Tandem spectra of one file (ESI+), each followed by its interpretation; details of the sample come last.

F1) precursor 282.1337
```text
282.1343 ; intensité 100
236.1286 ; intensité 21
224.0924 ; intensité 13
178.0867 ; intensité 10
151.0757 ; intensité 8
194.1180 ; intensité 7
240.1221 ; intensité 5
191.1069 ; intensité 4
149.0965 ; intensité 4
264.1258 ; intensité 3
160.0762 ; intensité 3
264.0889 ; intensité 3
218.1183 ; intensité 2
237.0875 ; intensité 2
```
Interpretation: C14H20NO5+; most likely C14H19NO5 as [M+H]+. No structure assigned. Class: Carboxylic acids and derivatives. Confidence 0.94. Eluted at 1.0 min.
Possible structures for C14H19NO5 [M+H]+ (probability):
- CC(=O)C=CC=C(C)C1CNC(C(=O)O)C1CC(=O)O (in silico), p=0.22
- other, p=0.78
Assigned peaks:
- 149.0965 C10H13O+
- 151.0757 C9H11O2+
- 160.0762 C10H10NO+
- 178.0867 C10H12NO2+
- 191.1069 C12H15O2+
- 194.1180 C11H16NO2+
- 218.1183 C13H16NO2+
- 224.0924 C11H14NO4+
- 236.1286 C13H18NO3+
- 282.1343 precursor

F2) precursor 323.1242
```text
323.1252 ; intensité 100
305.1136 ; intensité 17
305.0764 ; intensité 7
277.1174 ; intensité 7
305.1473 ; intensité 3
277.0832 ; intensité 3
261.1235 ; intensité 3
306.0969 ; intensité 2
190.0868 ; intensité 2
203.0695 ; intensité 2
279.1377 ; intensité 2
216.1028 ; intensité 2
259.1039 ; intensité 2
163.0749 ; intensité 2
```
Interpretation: The ion is C15H19N2O6+. Confidence 1.00. Eluted at 1.0 min.
Assigned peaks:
- 163.0749 C10H11O2+
- 190.0868 C11H12NO2+
- 216.1028 C13H14NO2+
- 261.1235 C14H17N2O3+
- 277.0832 C13H13N2O5+
- 305.1136 C15H17N2O5+
- 306.0969 C15H16NO6+
- 323.1252 precursor

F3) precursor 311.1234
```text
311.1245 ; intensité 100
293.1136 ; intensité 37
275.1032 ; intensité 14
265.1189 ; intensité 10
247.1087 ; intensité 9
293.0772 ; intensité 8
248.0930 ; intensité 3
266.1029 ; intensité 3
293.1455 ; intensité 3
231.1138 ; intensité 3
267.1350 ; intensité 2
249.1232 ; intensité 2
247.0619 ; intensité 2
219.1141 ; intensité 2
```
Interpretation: The ion is C14H19N2O6+. Confidence 1.00. Eluted at 1.1 min.
Possible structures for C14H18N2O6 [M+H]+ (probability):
- O=C(O)CCCCN=CC=C1C=C(C(=O)O)NC(C(=O)O)C1, p=0.17
- O=C(O)CCCNC1=CC(=O)C(NCCCC(=O)O)=CC1=O, p=0.16
- other, p=0.67
Assigned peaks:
- 219.1141 C12H15N2O2+
- 231.1138 C13H15N2O2+
- 247.1087 C13H15N2O3+
- 248.0930 C13H14NO4+
- 249.1232 C13H17N2O3+
- 265.1189 C13H17N2O4+
- 266.1029 C13H16NO5+
- 267.1350 C13H19N2O4+
- 275.1032 C14H15N2O4+
- 293.1136 C14H17N2O5+
- 311.1245 precursor

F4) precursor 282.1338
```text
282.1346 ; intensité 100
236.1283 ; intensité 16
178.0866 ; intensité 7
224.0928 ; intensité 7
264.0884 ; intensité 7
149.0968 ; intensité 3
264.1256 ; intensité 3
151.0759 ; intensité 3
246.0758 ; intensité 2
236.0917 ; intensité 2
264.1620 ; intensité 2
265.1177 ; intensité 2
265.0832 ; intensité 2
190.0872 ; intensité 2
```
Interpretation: C14H20NO5+; most likely C14H19NO5 as [M+H]+. No structure assigned. Class: Carboxylic acids and derivatives. Confidence 0.92. Eluted at 1.1 min.
Possible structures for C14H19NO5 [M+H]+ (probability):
- CC(=O)CC(C)NC(Cc1ccc(O)c(O)c1)C(=O)O, p=0.19
- other, p=0.81
Assigned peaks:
- 149.0968 C10H13O+
- 151.0759 C9H11O2+
- 178.0866 C10H12NO2+
- 190.0872 C11H12NO2+
- 224.0928 C11H14NO4+
- 236.0917 C12H14NO4+
- 236.1283 C13H18NO3+
- 282.1346 precursor

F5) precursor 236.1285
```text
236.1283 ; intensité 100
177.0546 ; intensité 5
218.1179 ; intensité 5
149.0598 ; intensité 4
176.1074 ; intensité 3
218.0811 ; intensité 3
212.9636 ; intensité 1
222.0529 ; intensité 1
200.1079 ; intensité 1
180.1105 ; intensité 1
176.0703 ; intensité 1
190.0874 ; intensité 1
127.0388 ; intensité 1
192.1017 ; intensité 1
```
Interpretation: The ion is C13H18NO3+. Confidence 1.00. Eluted at 1.1 min.
Assigned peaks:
- 127.0388 C6H7O3+
- 149.0598 C9H9O2+
- 176.0703 C10H10NO2+
- 176.1074 C11H14NO+
- 177.0546 C10H9O3+
- 190.0874 C11H12NO2+
- 192.1017 C11H14NO2+
- 200.1079 C13H14NO+
- 218.1179 C13H16NO2+
- 236.1283 precursor

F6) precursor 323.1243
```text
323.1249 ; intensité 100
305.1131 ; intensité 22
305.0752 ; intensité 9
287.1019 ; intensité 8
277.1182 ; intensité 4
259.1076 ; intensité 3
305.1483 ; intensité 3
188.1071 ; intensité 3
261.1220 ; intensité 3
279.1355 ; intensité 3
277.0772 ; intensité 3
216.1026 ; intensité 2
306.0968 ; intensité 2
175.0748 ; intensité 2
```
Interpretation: The ion is C15H19N2O6+. Confidence 1.00. Eluted at 1.1 min.
Assigned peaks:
- 175.0748 C11H11O2+
- 188.1071 C12H14NO+
- 216.1026 C13H14NO2+
- 259.1076 C14H15N2O3+
- 277.1182 C14H17N2O4+
- 305.1131 C15H17N2O5+
- 306.0968 C15H16NO6+
- 323.1249 precursor

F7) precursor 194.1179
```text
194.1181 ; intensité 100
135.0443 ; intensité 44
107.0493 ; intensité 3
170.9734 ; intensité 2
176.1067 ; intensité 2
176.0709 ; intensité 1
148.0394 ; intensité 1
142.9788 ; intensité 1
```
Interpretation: The ion is C11H16NO2+. Confidence 0.99. Eluted at 1.1 min.
Assigned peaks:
- 107.0493 C7H7O+
- 135.0443 C8H7O2+
- 176.1067 C11H14NO+
- 194.1181 precursor

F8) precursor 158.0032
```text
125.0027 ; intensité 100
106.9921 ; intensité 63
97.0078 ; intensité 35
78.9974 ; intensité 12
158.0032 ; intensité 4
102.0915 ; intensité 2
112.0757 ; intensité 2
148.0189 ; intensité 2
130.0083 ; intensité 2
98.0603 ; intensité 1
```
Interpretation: Not annotated. Eluted at 1.1 min.

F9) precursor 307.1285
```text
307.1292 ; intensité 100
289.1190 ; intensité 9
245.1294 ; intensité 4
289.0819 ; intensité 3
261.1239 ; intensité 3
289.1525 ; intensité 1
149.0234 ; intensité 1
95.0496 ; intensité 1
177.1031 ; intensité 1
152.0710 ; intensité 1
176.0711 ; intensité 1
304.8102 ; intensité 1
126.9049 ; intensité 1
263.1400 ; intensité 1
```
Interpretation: The ion is C15H19N2O5+. Confidence 0.96. Eluted at 1.1 min.
Assigned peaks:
- 95.0496 C6H7O+
- 149.0234 C8H5O3+
- 152.0710 C8H10NO2+
- 176.0711 C10H10NO2+
- 177.1031 C10H13N2O+
- 245.1294 C14H17N2O2+
- 261.1239 C14H17N2O3+
- 263.1400 C14H19N2O3+
- 289.1190 C15H17N2O4+
- 307.1292 precursor

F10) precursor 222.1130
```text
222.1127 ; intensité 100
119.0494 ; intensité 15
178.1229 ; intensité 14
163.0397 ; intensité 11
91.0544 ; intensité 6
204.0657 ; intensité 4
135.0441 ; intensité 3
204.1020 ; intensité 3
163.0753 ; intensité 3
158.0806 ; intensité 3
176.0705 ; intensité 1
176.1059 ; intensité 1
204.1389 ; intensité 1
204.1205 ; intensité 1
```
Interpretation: The ion is C12H16NO3+. Confidence 1.00. Eluted at 1.2 min.
Assigned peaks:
- 91.0544 C7H7+
- 119.0494 C8H7O+
- 135.0441 C8H7O2+
- 158.0806 C7H12NO3+
- 163.0397 C9H7O3+
- 163.0753 C10H11O2+
- 176.0705 C10H10NO2+
- 178.1229 C11H16NO+
- 204.1020 C12H14NO2+
- 222.1127 precursor

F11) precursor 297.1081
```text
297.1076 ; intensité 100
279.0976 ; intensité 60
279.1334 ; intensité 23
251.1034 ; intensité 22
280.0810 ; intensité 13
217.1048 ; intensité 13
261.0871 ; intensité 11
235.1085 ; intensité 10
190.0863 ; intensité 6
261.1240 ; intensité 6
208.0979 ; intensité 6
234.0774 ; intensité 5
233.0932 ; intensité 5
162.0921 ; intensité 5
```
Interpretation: The ion is C13H17N2O6+. Confidence 1.00. Eluted at 1.2 min.
Assigned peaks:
- 162.0921 C10H12NO+
- 190.0863 C11H12NO2+
- 208.0979 C11H14NO3+
- 233.0932 C12H13N2O3+
- 234.0774 C12H12NO4+
- 235.1085 C12H15N2O3+
- 251.1034 C12H15N2O4+
- 261.0871 C13H13N2O4+
- 279.0976 C13H15N2O5+
- 280.0810 C13H14NO6+
- 297.1076 precursor

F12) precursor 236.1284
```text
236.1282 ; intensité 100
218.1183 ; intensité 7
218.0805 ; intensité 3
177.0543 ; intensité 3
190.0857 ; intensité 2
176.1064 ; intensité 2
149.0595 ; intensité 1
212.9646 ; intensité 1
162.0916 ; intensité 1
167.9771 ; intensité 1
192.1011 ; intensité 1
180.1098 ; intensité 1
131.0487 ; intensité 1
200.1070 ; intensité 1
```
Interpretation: The ion is C13H18NO3+. Confidence 0.95. Eluted at 1.2 min.
Possible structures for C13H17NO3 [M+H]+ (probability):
- Propylone, CCCNC(C)C(=O)c1ccc2c(c1)OCO2, p=0.30
- CCCNC(C)C(=O)c1ccc(C(=O)O)cc1 (in silico), p=0.04
- other, p=0.66
Assigned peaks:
- 131.0487 C9H7O+
- 149.0595 C9H9O2+
- 162.0916 C10H12NO+
- 176.1064 C11H14NO+
- 177.0543 C10H9O3+
- 190.0857 C11H12NO2+
- 200.1070 C13H14NO+
- 218.1183 C13H16NO2+
- 236.1282 precursor

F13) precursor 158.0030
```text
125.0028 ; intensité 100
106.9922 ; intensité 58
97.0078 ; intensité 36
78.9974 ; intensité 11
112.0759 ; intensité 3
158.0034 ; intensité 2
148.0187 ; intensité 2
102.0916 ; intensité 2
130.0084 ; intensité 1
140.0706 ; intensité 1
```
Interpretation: Not annotated. Eluted at 1.2 min.

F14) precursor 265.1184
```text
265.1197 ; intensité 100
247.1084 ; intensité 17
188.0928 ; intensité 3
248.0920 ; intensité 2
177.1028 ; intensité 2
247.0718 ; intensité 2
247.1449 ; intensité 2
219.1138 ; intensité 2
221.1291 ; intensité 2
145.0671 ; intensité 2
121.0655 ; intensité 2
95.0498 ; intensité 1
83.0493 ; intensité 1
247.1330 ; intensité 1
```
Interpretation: The ion is C13H17N2O4+. Confidence 0.99. Eluted at 1.2 min.
Assigned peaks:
- 83.0493 C5H7O+
- 95.0498 C6H7O+
- 121.0655 C8H9O+
- 177.1028 C10H13N2O+
- 188.0928 C8H14NO4+
- 219.1138 C12H15N2O2+
- 221.1291 C12H17N2O2+
- 247.1084 C13H15N2O3+
- 248.0920 C13H14NO4+
- 265.1197 precursor

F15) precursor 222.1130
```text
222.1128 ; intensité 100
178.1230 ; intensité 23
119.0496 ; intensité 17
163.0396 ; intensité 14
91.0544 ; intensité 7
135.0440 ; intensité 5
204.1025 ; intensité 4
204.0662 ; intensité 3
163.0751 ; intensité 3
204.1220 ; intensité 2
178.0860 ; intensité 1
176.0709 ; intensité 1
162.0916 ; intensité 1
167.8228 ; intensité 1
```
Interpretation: The ion is C12H16NO3+. Confidence 1.00. Eluted at 1.2 min.
Assigned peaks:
- 91.0544 C7H7+
- 119.0496 C8H7O+
- 135.0440 C8H7O2+
- 162.0916 C10H12NO+
- 163.0396 C9H7O3+
- 163.0751 C10H11O2+
- 176.0709 C10H10NO2+
- 178.0860 C10H12NO2+
- 178.1230 C11H16NO+
- 204.1025 C12H14NO2+
- 222.1128 precursor

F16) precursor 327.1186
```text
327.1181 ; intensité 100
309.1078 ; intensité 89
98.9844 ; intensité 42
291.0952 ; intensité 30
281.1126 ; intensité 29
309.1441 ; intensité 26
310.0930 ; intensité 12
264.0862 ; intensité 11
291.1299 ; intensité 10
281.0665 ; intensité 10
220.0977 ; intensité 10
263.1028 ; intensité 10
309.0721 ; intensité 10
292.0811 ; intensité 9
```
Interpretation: The ion is C14H19N2O7+. Confidence 0.92. Eluted at 1.3 min.
Assigned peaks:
- 220.0977 C12H14NO3+
- 263.1028 C13H15N2O4+
- 264.0862 C13H14NO5+
- 281.0665 C13H13O7+
- 281.1126 C13H17N2O5+
- 292.0811 C14H14NO6+
- 309.1078 C14H17N2O6+
- 310.0930 C14H16NO7+
- 327.1181 precursor

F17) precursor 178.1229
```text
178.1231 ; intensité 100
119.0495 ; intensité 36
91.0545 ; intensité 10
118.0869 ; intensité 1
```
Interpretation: The ion is C11H16NO+. Confidence 1.00. Eluted at 1.3 min.
Possible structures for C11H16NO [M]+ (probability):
- trimethyl(phenacyl)azanium, C[N+](C)(C)CC(=O)c1ccccc1, p=0.28
- (2-formylphenyl)methyl-trimethylazanium, C[N+](C)(C)Cc1ccccc1C=O, p=0.18
- [(E)-2-(4-hydroxyphenyl)ethenyl]-trimethylazanium, C[N+](C)(C)C=Cc1ccc(O)cc1, p=0.13
- trimethyl-(4-methylbenzoyl)azanium, Cc1ccc(C(=O)[N+](C)(C)C)cc1, p=0.05
- other, p=0.36
Assigned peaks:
- 91.0545 C7H7+
- 119.0495 C8H7O+
- 178.1231 precursor

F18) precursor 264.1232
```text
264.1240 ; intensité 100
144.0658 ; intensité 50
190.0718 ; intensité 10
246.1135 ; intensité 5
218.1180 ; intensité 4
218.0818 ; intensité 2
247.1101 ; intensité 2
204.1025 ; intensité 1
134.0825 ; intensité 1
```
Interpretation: C14H18NO4+; most likely C14H17NO4 as [M+H]+. No structure assigned. Confidence 0.78. Eluted at 1.3 min.
Possible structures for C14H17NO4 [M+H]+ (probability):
- 2-morpholin-4-yl-4-oxo-4-phenylbutanoic acid, O=C(CC(C(=O)O)N1CCOCC1)c1ccccc1, p=0.25
- other, p=0.75
Assigned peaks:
- 144.0658 C6H10NO3+
- 218.1180 C13H16NO2+
- 246.1135 C14H16NO3+
- 264.1240 precursor

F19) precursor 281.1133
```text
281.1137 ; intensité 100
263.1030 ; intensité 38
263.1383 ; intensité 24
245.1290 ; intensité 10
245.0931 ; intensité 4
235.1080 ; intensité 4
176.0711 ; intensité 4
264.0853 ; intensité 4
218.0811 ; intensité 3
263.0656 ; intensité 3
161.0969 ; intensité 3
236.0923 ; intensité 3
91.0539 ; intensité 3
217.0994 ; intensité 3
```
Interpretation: The ion is C13H17N2O5+. Confidence 1.00. Eluted at 1.3 min.
Assigned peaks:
- 91.0539 C7H7+
- 161.0969 C11H13O+
- 176.0711 C10H10NO2+
- 218.0811 C12H12NO3+
- 235.1080 C12H15N2O3+
- 236.0923 C12H14NO4+
- 245.0931 C13H13N2O3+
- 263.1030 C13H15N2O4+
- 281.1137 precursor

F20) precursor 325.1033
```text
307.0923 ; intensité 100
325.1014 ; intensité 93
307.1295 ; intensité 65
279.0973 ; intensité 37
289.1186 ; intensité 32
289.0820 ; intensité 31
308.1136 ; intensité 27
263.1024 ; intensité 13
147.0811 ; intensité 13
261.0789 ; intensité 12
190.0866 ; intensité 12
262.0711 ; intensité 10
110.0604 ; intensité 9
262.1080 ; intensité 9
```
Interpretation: The ion is C14H17N2O7+. Confidence 0.99. Eluted at 1.3 min.
Assigned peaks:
- 110.0604 C6H8NO+
- 147.0811 C10H11O+
- 190.0866 C11H12NO2+
- 262.0711 C13H12NO5+
- 263.1024 C13H15N2O4+
- 279.0973 C13H15N2O5+
- 289.0820 C14H13N2O5+
- 307.0923 C14H15N2O6+
- 325.1014 precursor

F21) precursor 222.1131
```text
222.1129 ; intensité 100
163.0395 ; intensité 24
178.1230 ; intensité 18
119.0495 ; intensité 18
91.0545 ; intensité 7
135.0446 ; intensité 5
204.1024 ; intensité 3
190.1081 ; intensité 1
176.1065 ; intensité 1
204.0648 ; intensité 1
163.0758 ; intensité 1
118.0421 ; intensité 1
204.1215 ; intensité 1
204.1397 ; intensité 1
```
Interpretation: The ion is C12H16NO3+. Confidence 1.00. Eluted at 1.3 min.
Assigned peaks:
- 91.0545 C7H7+
- 119.0495 C8H7O+
- 135.0446 C8H7O2+
- 163.0395 C9H7O3+
- 163.0758 C10H11O2+
- 176.1065 C11H14NO+
- 178.1230 C11H16NO+
- 204.1024 C12H14NO2+
- 222.1129 precursor

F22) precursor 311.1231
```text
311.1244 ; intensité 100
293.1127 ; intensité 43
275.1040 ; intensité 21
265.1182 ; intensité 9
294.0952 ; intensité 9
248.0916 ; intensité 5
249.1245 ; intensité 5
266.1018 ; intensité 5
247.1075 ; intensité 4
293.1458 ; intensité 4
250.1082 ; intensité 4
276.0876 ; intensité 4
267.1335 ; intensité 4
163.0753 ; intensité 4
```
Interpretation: C14H19N2O6+; most likely C14H18N2O6 as [M+H]+. No structure assigned. Class: Carboxylic acids and derivatives. Confidence 0.84. Eluted at 1.4 min.
Assigned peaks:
- 163.0753 C10H11O2+
- 247.1075 C13H15N2O3+
- 248.0916 C13H14NO4+
- 249.1245 C13H17N2O3+
- 250.1082 C13H16NO4+
- 265.1182 C13H17N2O4+
- 266.1018 C13H16NO5+
- 267.1335 C13H19N2O4+
- 275.1040 C14H15N2O4+
- 276.0876 C14H14NO5+
- 293.1127 C14H17N2O5+
- 311.1244 precursor

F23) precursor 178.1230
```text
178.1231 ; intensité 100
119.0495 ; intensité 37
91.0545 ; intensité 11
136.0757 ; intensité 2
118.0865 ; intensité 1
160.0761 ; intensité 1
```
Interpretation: The ion is C11H16NO+. Confidence 1.00. Eluted at 1.4 min.
Possible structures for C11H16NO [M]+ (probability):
- trimethyl(phenacyl)azanium, C[N+](C)(C)CC(=O)c1ccccc1, p=0.28
- (2-formylphenyl)methyl-trimethylazanium, C[N+](C)(C)Cc1ccccc1C=O, p=0.18
- [(E)-2-(4-hydroxyphenyl)ethenyl]-trimethylazanium, C[N+](C)(C)C=Cc1ccc(O)cc1, p=0.13
- trimethyl-(4-methylbenzoyl)azanium, Cc1ccc(C(=O)[N+](C)(C)C)cc1, p=0.05
- other, p=0.36
Assigned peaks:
- 91.0545 C7H7+
- 119.0495 C8H7O+
- 136.0757 C8H10NO+
- 178.1231 precursor

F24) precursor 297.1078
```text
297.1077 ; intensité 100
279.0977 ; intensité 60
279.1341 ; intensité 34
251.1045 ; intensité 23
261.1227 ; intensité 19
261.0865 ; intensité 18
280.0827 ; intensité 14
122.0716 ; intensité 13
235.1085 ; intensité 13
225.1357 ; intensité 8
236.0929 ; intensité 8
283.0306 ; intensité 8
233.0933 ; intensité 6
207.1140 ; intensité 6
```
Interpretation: The ion is C13H17N2O6+. Confidence 1.00. Eluted at 1.4 min.
Assigned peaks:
- 207.1140 C11H15N2O2+
- 233.0933 C12H13N2O3+
- 235.1085 C12H15N2O3+
- 236.0929 C12H14NO4+
- 261.0865 C13H13N2O4+
- 279.0977 C13H15N2O5+
- 280.0827 C13H14NO6+
- 297.1077 precursor

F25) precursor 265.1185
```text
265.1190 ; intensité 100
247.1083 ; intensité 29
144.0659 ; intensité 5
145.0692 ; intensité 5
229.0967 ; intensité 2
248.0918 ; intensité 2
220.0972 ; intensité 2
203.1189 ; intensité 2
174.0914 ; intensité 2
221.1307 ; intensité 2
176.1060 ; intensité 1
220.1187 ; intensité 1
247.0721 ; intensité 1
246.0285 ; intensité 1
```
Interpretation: The ion is C13H17N2O4+. Confidence 0.99. Eluted at 1.4 min.
Assigned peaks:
- 144.0659 C6H10NO3+
- 174.0914 C11H12NO+
- 203.1189 C12H15N2O+
- 220.0972 C12H14NO3+
- 229.0967 C13H13N2O2+
- 247.1083 C13H15N2O3+
- 248.0918 C13H14NO4+
- 265.1190 precursor

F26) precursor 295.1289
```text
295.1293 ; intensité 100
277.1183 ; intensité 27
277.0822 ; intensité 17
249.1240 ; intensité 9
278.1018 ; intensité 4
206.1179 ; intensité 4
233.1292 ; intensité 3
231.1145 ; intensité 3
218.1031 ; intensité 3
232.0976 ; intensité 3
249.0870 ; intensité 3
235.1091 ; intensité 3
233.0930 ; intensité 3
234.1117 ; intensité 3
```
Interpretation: The ion is C14H19N2O5+. Confidence 1.00. Eluted at 1.4 min.
Assigned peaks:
- 206.1179 C12H16NO2+
- 218.1031 C9H16NO5+
- 232.0976 C13H14NO3+
- 233.0930 C12H13N2O3+
- 233.1292 C13H17N2O2+
- 249.0870 C12H13N2O4+
- 249.1240 C13H17N2O3+
- 277.1183 C14H17N2O4+
- 278.1018 C14H16NO5+
- 295.1293 precursor

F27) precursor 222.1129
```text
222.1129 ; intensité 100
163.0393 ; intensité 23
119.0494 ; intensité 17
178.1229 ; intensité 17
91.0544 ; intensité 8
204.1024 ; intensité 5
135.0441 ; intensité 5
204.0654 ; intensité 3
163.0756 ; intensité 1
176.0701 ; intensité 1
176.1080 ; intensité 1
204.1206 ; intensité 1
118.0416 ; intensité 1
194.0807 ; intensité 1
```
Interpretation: The ion is C12H16NO3+. Confidence 1.00. Eluted at 1.5 min.
Assigned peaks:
- 91.0544 C7H7+
- 119.0494 C8H7O+
- 135.0441 C8H7O2+
- 163.0393 C9H7O3+
- 163.0756 C10H11O2+
- 176.0701 C10H10NO2+
- 176.1080 C11H14NO+
- 178.1229 C11H16NO+
- 194.0807 C10H12NO3+
- 204.1024 C12H14NO2+
- 222.1129 precursor

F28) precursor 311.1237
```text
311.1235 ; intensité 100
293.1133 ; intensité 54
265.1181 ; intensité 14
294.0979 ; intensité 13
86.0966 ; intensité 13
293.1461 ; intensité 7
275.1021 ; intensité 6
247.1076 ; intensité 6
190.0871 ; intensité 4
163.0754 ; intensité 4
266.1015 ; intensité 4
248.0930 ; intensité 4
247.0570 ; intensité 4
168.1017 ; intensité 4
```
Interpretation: C14H19N2O6+; most likely C14H18N2O6 as [M+H]+. No structure assigned. Class: Carboxylic acids and derivatives. Confidence 0.83. Eluted at 1.5 min.
Assigned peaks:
- 86.0966 C5H12N+
- 163.0754 C10H11O2+
- 168.1017 C9H14NO2+
- 190.0871 C11H12NO2+
- 247.1076 C13H15N2O3+
- 248.0930 C13H14NO4+
- 265.1181 C13H17N2O4+
- 275.1021 C14H15N2O4+
- 293.1133 C14H17N2O5+
- 294.0979 C14H16NO6+
- 311.1235 precursor

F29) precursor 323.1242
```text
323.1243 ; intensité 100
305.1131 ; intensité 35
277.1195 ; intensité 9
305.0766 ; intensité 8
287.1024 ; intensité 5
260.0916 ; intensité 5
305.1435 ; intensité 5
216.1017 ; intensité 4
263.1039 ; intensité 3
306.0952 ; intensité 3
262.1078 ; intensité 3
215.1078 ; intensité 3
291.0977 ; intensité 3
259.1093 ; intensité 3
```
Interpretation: The ion is C15H19N2O6+. Confidence 0.99. Eluted at 1.5 min.
Assigned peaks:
- 215.1078 C14H15O2+
- 216.1017 C13H14NO2+
- 260.0916 C14H14NO4+
- 262.1078 C14H16NO4+
- 263.1039 C13H15N2O4+
- 277.1195 C14H17N2O4+
- 287.1024 C15H15N2O4+
- 291.0977 C14H15N2O5+
- 305.1131 C15H17N2O5+
- 323.1243 precursor

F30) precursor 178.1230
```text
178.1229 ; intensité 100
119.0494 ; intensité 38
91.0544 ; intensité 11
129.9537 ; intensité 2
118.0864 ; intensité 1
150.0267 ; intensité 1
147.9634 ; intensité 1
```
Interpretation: The ion is C11H16NO+. Confidence 1.00. Eluted at 1.5 min.
Possible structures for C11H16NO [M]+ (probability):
- trimethyl(phenacyl)azanium, C[N+](C)(C)CC(=O)c1ccccc1, p=0.21
- other, p=0.79
Assigned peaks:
- 91.0544 C7H7+
- 119.0494 C8H7O+
- 178.1229 precursor

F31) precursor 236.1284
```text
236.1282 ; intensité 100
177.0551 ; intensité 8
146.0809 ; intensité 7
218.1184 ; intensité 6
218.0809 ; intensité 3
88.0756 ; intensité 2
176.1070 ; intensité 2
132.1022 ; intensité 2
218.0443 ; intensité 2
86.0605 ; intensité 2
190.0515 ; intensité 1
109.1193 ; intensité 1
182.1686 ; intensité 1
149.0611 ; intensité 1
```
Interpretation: The ion is C13H18NO3+. Confidence 0.99. Eluted at 1.5 min.
Assigned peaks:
- 86.0605 C4H8NO+
- 88.0756 C4H10NO+
- 132.1022 C6H14NO2+
- 146.0809 C6H12NO3+
- 176.1070 C11H14NO+
- 177.0551 C10H9O3+
- 218.1184 C13H16NO2+
- 236.1282 precursor

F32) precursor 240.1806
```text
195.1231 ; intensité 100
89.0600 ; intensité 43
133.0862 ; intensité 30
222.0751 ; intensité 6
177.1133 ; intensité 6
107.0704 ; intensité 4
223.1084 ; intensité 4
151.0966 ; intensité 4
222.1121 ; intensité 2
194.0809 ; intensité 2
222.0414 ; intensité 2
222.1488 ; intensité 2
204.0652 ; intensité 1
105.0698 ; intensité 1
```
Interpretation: C10H26NO5+; most likely C10H22O5 as [M+NH4]+. No structure assigned. Class: Organooxygen compounds. Confidence 0.94. Eluted at 1.5 min.
Possible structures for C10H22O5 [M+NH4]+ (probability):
- 3,6,9,12-Tetraoxatetradecan-1-ol, CCOCCOCCOCCOCCO, p=0.43
- other, p=0.57
Assigned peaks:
- 89.0600 C4H9O2+
- 107.0704 C4H11O3+
- 177.1133 C8H17O4+
- 195.1231 C8H19O5+

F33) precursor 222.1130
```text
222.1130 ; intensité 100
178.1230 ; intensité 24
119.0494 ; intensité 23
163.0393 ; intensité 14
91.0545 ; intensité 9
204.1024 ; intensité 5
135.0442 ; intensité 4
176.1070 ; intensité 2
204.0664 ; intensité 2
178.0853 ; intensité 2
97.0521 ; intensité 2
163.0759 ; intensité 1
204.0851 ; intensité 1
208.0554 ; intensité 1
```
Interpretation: The ion is C12H16NO3+. Confidence 1.00. Eluted at 1.5 min.
Assigned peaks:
- 91.0545 C7H7+
- 119.0494 C8H7O+
- 135.0442 C8H7O2+
- 163.0393 C9H7O3+
- 163.0759 C10H11O2+
- 176.1070 C11H14NO+
- 178.1230 C11H16NO+
- 204.1024 C12H14NO2+
- 222.1130 precursor

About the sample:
Source given for the study: environmental samples
Mass spectrometer: Q-Exactive
Preparation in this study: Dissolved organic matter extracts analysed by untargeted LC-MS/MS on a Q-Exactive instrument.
Method: Q-Exactive LC-MS/MS
Material: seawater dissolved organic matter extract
Title: DOM Scripps Pier - 02162016
Tags: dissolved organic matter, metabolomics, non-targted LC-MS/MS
